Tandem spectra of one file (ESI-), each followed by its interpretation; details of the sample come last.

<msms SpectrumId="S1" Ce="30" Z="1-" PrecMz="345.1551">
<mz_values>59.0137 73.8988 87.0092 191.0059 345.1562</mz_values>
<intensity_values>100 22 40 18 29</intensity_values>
<ion>"C2H3O2-" "" "C3H3O3-" "" "C16H25O8- precursor"</ion>
</msms>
Composition C16H25O8-; not identified further. Confidence 0.93. Elutes at 9.3 min.

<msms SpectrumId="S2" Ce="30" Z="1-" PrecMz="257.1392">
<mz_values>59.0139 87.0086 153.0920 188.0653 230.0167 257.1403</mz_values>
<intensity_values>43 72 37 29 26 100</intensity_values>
<ion>"C2H3O2-" "C3H3O3-" "C9H13O2-" "" "" "C13H21O5- precursor"</ion>
</msms>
Composition C13H21O5-; not identified further. Confidence 0.95. Elutes at 9.3 min.

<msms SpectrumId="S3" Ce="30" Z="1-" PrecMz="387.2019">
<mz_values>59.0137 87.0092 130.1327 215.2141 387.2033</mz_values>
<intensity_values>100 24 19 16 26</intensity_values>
<ion>"C2H3O2-" "C3H3O3-" "" "" "C19H31O8- precursor"</ion>
</msms>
Composition C19H31O8-; not identified further. Confidence 0.94. Elutes at 9.3 min.

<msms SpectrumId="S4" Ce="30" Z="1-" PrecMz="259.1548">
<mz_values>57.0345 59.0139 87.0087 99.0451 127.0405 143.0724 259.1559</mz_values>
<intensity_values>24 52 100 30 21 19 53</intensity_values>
<ion>"C3H5O-" "C2H3O2-" "C3H3O3-" "C5H7O2-" "C6H7O3-" "" "C13H23O5- precursor"</ion>
</msms>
Composition C13H23O5-; not identified further. Confidence 1.00. Elutes at 9.3 min.

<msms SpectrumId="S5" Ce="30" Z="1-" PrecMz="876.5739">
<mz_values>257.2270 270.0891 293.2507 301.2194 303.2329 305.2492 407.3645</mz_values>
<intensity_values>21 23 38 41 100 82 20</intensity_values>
<ion>"C19H29-" "C12H17NO4P-" "" "" "C20H31O2-" "C20H33O2-" ""</ion>
</msms>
Ion C49H83NO10P-, likely [M+HCOO]- of C48H82NO8P; structure open. Likely class: Glycerophospholipids. Confidence 0.97. Elutes at 9.4 min.

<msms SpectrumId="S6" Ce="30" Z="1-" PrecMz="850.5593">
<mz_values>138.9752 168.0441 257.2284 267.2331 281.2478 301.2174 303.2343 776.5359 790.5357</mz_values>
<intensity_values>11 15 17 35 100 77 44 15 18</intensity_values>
<ion>"" "C4H11NO4P-" "C19H29-" "C17H31O2-" "C18H33O2-" "C20H29O2-" "" "C45H77O8P-•" ""</ion>
</msms>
phosphatidylcholine; PC 18:1_20:5; C46H80NO8P; [M+HCOO]-. Elutes at 9.4 min.

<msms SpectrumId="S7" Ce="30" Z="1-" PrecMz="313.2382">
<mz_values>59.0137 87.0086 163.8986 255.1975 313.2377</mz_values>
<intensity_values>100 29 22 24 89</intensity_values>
<ion>"C2H3O2-" "C3H3O3-" "" "" "C18H33O4- precursor"</ion>
</msms>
Composition C18H33O4-; not identified further. Confidence 0.91. Elutes at 9.4 min.

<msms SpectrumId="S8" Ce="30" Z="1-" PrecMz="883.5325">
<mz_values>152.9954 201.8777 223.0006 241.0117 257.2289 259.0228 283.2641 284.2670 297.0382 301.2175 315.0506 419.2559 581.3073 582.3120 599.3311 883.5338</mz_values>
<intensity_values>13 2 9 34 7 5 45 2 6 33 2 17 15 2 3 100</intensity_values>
<ion>"C3H6O5P-" "" "C6H8O7P-" "C6H10O8P-" "" "C6H12O9P-" "C18H35O2-" "" "C9H14O9P-" "C20H29O2-" "C16H11O7-" "C21H40O6P-" "" "" "" "C47H80O13P- precursor"</ion>
</msms>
Level 3: PI 18:0_20:5 | C47H81O13P | [M-H]-. Elutes at 9.4 min.

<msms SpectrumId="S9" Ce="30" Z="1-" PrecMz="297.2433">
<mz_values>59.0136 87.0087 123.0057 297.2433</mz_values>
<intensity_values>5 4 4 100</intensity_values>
<ion>"C2H3O2-" "C3H3O3-" "" "C18H33O3- precursor"</ion>
</msms>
Composition C18H33O3-; not identified further. Confidence 0.92. Elutes at 9.4 min.

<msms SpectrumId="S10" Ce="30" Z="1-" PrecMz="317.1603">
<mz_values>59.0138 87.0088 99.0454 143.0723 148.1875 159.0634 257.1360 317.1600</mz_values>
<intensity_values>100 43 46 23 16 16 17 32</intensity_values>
<ion>"C2H3O2-" "C3H3O3-" "C5H7O2-" "C7H11O3-" "" "" "" "C15H25O7- precursor"</ion>
</msms>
Composition C15H25O7-; not identified further. Confidence 0.92. Elutes at 9.4 min.

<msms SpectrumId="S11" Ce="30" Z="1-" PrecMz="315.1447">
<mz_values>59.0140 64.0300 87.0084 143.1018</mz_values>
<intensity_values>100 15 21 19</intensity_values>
<ion>"C2H3O2-" "" "C3H3O3-" ""</ion>
</msms>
Composition C15H23O7-; not identified further. Confidence 0.90. Elutes at 9.4 min.

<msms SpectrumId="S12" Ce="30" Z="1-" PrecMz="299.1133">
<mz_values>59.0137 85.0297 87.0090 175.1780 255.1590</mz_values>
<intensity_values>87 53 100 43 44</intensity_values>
<ion>"C2H3O2-" "C4H5O2-" "C3H3O3-" "" ""</ion>
</msms>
Composition C14H19O7-; not identified further. Confidence 0.96. Elutes at 9.4 min.

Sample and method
Organism: Caenorhabditis elegans
MS platform: Thermo Orbitrap ID-X Tribrid
Genotype: wild type
Material: whole worms (day 1 adults)
Medium: NGM plates with OP50, 51 mM NaCl
Method: negative mode lipidomics, C18
Time: day 1 adult
Sample: sample source: C.Elegans tissue
Title: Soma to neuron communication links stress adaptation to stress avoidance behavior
